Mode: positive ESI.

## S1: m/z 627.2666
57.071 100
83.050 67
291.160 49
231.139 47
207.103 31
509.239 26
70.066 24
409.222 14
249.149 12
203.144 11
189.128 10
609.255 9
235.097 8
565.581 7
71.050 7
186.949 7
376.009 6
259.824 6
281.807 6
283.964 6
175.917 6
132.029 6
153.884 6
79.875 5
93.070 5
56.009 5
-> No confident match or formula. Retention 12.8 min.

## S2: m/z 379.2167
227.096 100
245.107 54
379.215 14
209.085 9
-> No annotation. Retention 12.8 min.

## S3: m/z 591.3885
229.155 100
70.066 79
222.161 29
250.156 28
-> Not annotated. Retention 12.8 min.

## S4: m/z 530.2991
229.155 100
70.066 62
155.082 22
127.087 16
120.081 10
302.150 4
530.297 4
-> Ion C27H40N5O6+, likely [M+H]+ of C27H39N5O6; structure open. Retention 12.9 min.
Candidates for C27H39N5O6 [M+H]+, with the chance of each: CCC(C)C(NC(=O)C1CCCN1C(=O)C(Cc1ccccc1)NC(=O)C1CCCN1C(=O)CN)C(=O)O, p=0.49; CC(C)CC(NC(=O)C1CCCN1C(=O)C(Cc1ccccc1)NC(=O)C1CCCN1C(=O)CN)C(=O)O, p=0.21; other, p=0.30
Peak formulas, by exact mass: 530.297: C27H40N5O6+ precursor; 229.155: C11H21N2O3+; 155.082: C7H11N2O2+; 127.087: C6H11N2O+; 120.081: C8H10N+; 70.066: C4H8N+

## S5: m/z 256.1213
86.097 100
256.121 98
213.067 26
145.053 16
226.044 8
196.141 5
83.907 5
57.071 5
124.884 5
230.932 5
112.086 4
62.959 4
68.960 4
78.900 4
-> No confident match or formula. Retention 13.2 min.

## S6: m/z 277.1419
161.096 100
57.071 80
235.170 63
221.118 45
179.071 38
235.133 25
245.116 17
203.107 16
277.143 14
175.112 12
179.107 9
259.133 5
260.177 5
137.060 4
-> No confident match or formula. Retention 13.3 min.

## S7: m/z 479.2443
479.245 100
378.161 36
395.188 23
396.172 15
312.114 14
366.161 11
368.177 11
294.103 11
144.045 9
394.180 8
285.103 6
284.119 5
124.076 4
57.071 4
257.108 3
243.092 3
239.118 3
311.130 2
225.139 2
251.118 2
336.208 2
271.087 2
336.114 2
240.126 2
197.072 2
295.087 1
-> No annotation. Retention 13.6 min.

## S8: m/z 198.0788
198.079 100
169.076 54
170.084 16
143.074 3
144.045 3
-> No confident match or formula. Retention 13.7 min.

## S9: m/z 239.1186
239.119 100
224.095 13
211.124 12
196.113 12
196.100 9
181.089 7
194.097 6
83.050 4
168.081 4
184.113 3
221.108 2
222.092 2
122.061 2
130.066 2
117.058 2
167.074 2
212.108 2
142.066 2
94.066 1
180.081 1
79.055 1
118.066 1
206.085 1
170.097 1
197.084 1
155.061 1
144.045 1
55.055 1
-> Ion C15H15N2O+, likely [M+H]+ of C15H14N2O; structure open. Retention 13.7 min.
Peak formulas, by exact mass: 239.119: C15H15N2O+ precursor; 224.095: C14H12N2O+•; 222.092: C15H12NO+ loss of NH3; 221.108: C15H13N2+ loss of H2O; 212.108: C14H14NO+ loss of HCN; 211.124: C14H15N2+ loss of CO; 196.113: C14H14N+ loss of HNCO; 196.100: C13H12N2+•; 194.097: C14H12N+ loss of CH3NO; 184.113: C13H14N+ loss of C2HNO; 181.089: C13H11N+•; 180.081: C13H10N+ loss of C2H5NO; 170.097: C12H12N+ loss of C3H3NO; 168.081: C12H10N+ loss of C3H5NO; 167.074: C12H9N+•; 155.061: C10H7N2+ loss of C5H8O; 144.045: C9H6NO+ loss of C6H9N; 142.066: C10H8N+ loss of C5H7NO; 130.066: C9H8N+ loss of C6H7NO; 122.061: C7H8NO+ loss of C8H7N; 118.066: C8H8N+ loss of C7H7NO; 117.058: C8H7N+•; 94.066: C6H8N+ loss of C9H7NO; 83.050: C5H7O+ loss of C10H8N2; 79.055: C6H7+ loss of C9H8N2O; 55.055: C4H7+ loss of C11H8N2O

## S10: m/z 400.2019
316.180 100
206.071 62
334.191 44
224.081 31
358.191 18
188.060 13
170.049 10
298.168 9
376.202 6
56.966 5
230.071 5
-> Unknown. Retention 13.7 min.

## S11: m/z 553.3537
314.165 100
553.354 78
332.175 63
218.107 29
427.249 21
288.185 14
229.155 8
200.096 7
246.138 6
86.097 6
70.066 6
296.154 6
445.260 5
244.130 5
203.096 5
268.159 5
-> No annotation. Retention 13.8 min.

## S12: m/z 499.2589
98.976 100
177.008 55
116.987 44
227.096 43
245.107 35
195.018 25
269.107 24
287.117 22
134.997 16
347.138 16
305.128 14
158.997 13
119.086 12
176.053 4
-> No confident match or formula. Retention 14.0 min.

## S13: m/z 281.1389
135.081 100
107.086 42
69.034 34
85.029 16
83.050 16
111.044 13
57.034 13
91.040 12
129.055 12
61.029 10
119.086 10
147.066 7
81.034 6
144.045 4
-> The ion is C15H21O5+. Retention 14.1 min.
Candidates for C15H22O6 [M+H-H2O]+, with the chance of each: Cc1ccc(C2OC(CO)C(O)C(C(O)CO)O2)cc1C, p=0.27; Cc1ccc(C2OCC(O)C(C(O)C(O)CO)O2)cc1C, p=0.09; Cc1ccc(C2OCC(O)C(C(O)C(O)CO)O2)c(C)c1, p=0.07; other, p=0.57
Peak formulas, by exact mass: 147.066: C6H11O4+ loss of C9H10O; 135.081: C9H11O+ loss of C6H10O4; 129.055: C6H9O3+ loss of C9H12O2; 119.086: C9H11+ loss of C6H10O5; 111.044: C6H7O2+ loss of C9H14O3; 107.086: C8H11+ loss of C7H10O5; 91.040: C3H7O3+ loss of C12H14O2; 85.029: C4H5O2+ loss of C11H16O3; 83.050: C5H7O+ loss of C10H14O4; 81.034: C5H5O+; 69.034: C4H5O+; 61.029: C2H5O2+; 57.034: C3H5O+

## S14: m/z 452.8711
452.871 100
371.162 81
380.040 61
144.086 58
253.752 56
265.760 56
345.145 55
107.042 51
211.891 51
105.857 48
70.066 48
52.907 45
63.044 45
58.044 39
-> No confident match or formula. Retention 14.1 min.

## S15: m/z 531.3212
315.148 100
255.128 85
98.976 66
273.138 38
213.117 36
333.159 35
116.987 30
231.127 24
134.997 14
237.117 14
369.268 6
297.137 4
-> No annotation. Retention 14.5 min.

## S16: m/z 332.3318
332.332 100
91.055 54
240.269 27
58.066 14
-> [M]+ of C23H42N: Benzyl-dimethyl-tetradecylammonium, CCCCCCCCCCCCCC[N+](C)(C)Cc1ccccc1, or an isomer much like it. Retention 14.5 min.
Candidates for C23H42N [M]+, with the chance of each: Benzyl-dimethyl-tetradecylammonium, CCCCCCCCCCCCCC[N+](C)(C)Cc1ccccc1, p=0.96; other, p=0.04
Peak formulas, by exact mass: 332.332: C23H42N+ precursor; 240.269: C16H34N+ loss of C7H8; 91.055: C7H7+; 58.066: C3H8N+

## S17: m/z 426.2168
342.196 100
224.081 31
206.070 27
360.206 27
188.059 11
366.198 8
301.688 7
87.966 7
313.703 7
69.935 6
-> Unknown. Retention 14.6 min.

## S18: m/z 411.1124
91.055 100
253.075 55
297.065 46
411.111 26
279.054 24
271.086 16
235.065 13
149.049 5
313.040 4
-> Not annotated. Retention 14.9 min.

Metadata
Organism or sample type: Pseudomonas plecoglossicida
MS platform: Q Exactive
Preparation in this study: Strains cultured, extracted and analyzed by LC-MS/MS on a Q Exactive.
Sample metadata: strain: YNA158
Data set: Tiny Earth JGI strains Batch 1
Keywords: Tiny Earth, JGI, Antibiotic Discovery
MassIVE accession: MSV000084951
